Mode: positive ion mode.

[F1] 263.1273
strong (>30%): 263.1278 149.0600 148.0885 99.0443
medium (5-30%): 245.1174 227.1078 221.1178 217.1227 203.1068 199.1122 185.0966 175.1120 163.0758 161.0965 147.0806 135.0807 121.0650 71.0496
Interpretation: Fragments: 245.1174 C15H17O3+, 149.0600 C9H9O2+, 99.0443 C5H7O2+. Ion formula C15H19O4+; adduct and structure open. (p = 1.00). RT 3.7 min.

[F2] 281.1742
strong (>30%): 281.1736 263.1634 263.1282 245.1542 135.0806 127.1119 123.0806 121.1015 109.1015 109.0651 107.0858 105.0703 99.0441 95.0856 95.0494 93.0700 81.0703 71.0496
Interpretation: Fragments: 263.1634 C16H23O3+, 135.0806 C9H11O+, 95.0856 C7H11+, 81.0703 C6H9+. Ion formula C16H25O4+; adduct and structure open. (p = 1.00). RT 3.7 min.

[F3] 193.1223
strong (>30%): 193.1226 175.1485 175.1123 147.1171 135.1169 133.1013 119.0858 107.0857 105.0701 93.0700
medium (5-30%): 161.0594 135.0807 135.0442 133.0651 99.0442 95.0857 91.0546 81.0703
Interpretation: Fragment formulas: 147.1171 C11H15+, 135.1169 C10H15+, 133.1013 C10H13+, 119.0858 C9H11+, 107.0857 C8H11+, 105.0701 C8H9+. Ion formula C12H17O2+; adduct and structure open. (p = 1.00). RT 3.7 min.

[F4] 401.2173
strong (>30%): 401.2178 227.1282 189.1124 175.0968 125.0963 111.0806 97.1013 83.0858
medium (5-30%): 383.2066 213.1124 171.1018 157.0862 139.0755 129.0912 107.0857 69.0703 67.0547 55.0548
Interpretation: Assigned ions: 227.1282 C12H19O4+, 189.1124 C9H17O4+, 175.0968 C8H15O4+, 111.0806 C7H11O+, 97.1013 C7H13+, 83.0858 C6H11+. Best ion formula, uncertain: C20H33O8+. (p = 0.70). RT 3.7 min.

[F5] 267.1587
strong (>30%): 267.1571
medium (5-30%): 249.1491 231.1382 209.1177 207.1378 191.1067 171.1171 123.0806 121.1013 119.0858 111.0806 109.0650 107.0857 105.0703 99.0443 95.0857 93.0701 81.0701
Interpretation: No confident match or formula. RT 3.7 min.

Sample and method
Organism: Homo sapiens
MS platform: Q Exactive
Study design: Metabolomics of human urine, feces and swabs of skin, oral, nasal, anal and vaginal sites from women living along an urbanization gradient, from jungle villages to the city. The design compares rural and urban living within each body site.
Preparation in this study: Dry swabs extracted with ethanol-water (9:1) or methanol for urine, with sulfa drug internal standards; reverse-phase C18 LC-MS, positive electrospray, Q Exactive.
Run details: clinical group: healthy; extract: ethanol-water (9:1); material: nasal cavity; method: C18 positive ESI, Q Exactive
Project: Amerindians UrbanizationGradient
Keywords: feces, urine, skin, urban
